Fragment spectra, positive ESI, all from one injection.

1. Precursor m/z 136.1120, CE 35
67.0549:1[C5H7+ loss of C4H7N] 121.0889:2[C8H11N+•] 136.1122:100[precursor]
Result: The ion is C9H14N+. Elutes at 482 s.

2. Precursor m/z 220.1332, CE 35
161.0961:100[C11H13O+ loss of C2H5NO] 164.1071:4 203.1066:9[C13H15O2+ loss of NH3] 220.1335:5[precursor]
Result: The ion is C13H18NO2+. Elutes at 483 s.

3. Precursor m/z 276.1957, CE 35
57.0707:15[C4H9+] 161.0961:15[C11H13O+] 163.1119:4 177.1275:11[C12H17O+ loss of C5H9NO] 178.1227:4 203.1069:4[C13H15O2+ loss of C4H11N] 217.1588:8[C15H21O+ loss of C2H5NO] 220.1332:6[C13H18NO2+ loss of C4H8] 233.1900:14[C16H25O+ loss of HNCO] 234.1852:100[C15H24NO+ loss of C2H2O] 259.1693:6[C17H23O2+ loss of NH3] 276.1958:39[precursor]
Result: The ion is C17H26NO2+. Elutes at 484 s.
Candidates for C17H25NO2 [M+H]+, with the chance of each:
- CC(C)(C)c1cc(C2CC(=O)N2)cc(C(C)(C)C)c1O (in silico): 10%
- 3-(3,5-ditert-butyl-2-hydroxyphenyl)prop-2-enamide, CC(C)(C)c1cc(C=CC(N)=O)c(O)c(C(C)(C)C)c1: 3%
- something else: 87%

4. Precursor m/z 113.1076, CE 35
56.0503:4[C3H6N+ loss of C3H7N] 58.0659:15[C3H8N+ loss of C3H5N] 70.0659:100[C4H8N+ loss of C2H5N] 72.0816:10[C4H10N+ loss of C2H3N] 79.0549:4 96.0813:71[C6H10N+ loss of NH3] 113.1077:71[precursor]
Result: Likely formula C6H12N2 ([M+H]+, ion C6H13N2+). Elutes at 484 s.

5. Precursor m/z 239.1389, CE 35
56.0503:13[C3H6N+] 89.0604:4 133.0860:3 148.1123:8[C10H14N+ loss of C2H5NO3] 149.0962:3 164.1072:5[C10H14NO+ loss of C2H5NO2] 165.1388:12[C10H17N2+ loss of C2H2O3] 166.1227:5[C10H16NO+ loss of C2H3NO2] 176.1073:10[C11H14NO+ loss of CH5NO2] 193.1337:74[C11H17N2O+ loss of CH2O2] 194.1181:5[C11H16NO2+ loss of CH3NO] 212.1281:11[C11H18NO3+ loss of HCN] 215.1305:4 215.1441:4 221.1286:20[C12H17N2O2+ loss of H2O] 239.1390:100[precursor]
Result: The ion is C12H19N2O3+. Class: Carboxylic acids and derivatives. Elutes at 486 s.

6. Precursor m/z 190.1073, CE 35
70.0658:4 98.0605:38[C5H8NO+ loss of C3H8O3] 116.0709:100[C5H10NO2+ loss of C3H6O2] 190.1074:42[precursor]
Result: The ion is C8H16NO4+. Class: Carboxylic acids and derivatives. Elutes at 488 s.

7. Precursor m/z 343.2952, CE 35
57.0707:5[C4H9+] 71.0862:3 95.0860:4 163.0756:4 174.0140:6 183.1745:4 240.2321:100[C15H30NO+]
Result: The ion is C19H39N2O3+. Class: Carboxylic acids and derivatives. Elutes at 489 s.

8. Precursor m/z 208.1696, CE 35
62.9824:8 67.0255:8 96.0812:18[C6H10N+] 135.0804:12[C9H11O+ loss of C4H11N] 149.0598:23 152.1071:69[C9H14NO+ loss of C4H8] 180.1748:9[C12H22N+ loss of CO] 208.1698:100[precursor]
Result: The ion is C13H22NO+. Elutes at 489 s.
Candidates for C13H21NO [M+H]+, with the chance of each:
- 4-[2-(tert-butylamino)ethyl]-2-methylphenol, Cc1cc(CCNC(C)(C)C)ccc1O: 10%
- 4-[3-(tert-butylamino)propyl]phenol, CC(C)(C)NCCCc1ccc(O)cc1: 6%
- something else: 84%

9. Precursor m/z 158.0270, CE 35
53.0394:7[C4H5+] 72.0815:8 77.0392:4[C6H5+ loss of H3NO2S] 95.0496:100[C6H7O+ loss of HNOS] 98.0969:4 105.0451:33 141.0005:59[C6H5O2S+ loss of NH3]
Result: The ion is C6H8NO2S+. Class: Benzene and substituted derivatives. Elutes at 489 s.

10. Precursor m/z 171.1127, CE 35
72.0451:2[C3H6NO+ loss of C5H9NO] 89.0715:3[C3H9N2O+ loss of C5H6O] 125.1075:49[C7H13N2+ loss of CH2O2] 154.0863:3[C8H12NO2+ loss of NH3] 171.1128:100[precursor]
Result: Likely formula C8H14N2O2 ([M+H]+, ion C8H15N2O2+). Class: Carboxylic acids and derivatives. Elutes at 492 s.

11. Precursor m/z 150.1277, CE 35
108.9045:1 121.0887:1[C8H11N+•] 135.1043:2[C9H13N+•] 150.1277:100[precursor]
Result: The ion is C10H16N+. Elutes at 492 s.

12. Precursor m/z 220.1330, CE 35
133.1012:3 161.0961:100[C11H13O+ loss of C2H5NO] 164.1071:6[C10H14NO+ loss of C3H4O] 203.1065:9[C13H15O2+ loss of NH3] 215.9323:11 220.1331:4[precursor]
Result: The ion is C13H18NO2+. Elutes at 494 s.

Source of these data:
Mass spectrometer: Q Exactive
Study design: Stable-isotope probing of natural marine microbial communities from Puget Sound seawater spiked with 13C7,15N-labelled homarine. Particulate samples were collected over a time course (0 to 96 hours) to track homarine degradation products, with unamended seawater as control.
This injection: run type: blank; method: HILIC positive mode DDA
Data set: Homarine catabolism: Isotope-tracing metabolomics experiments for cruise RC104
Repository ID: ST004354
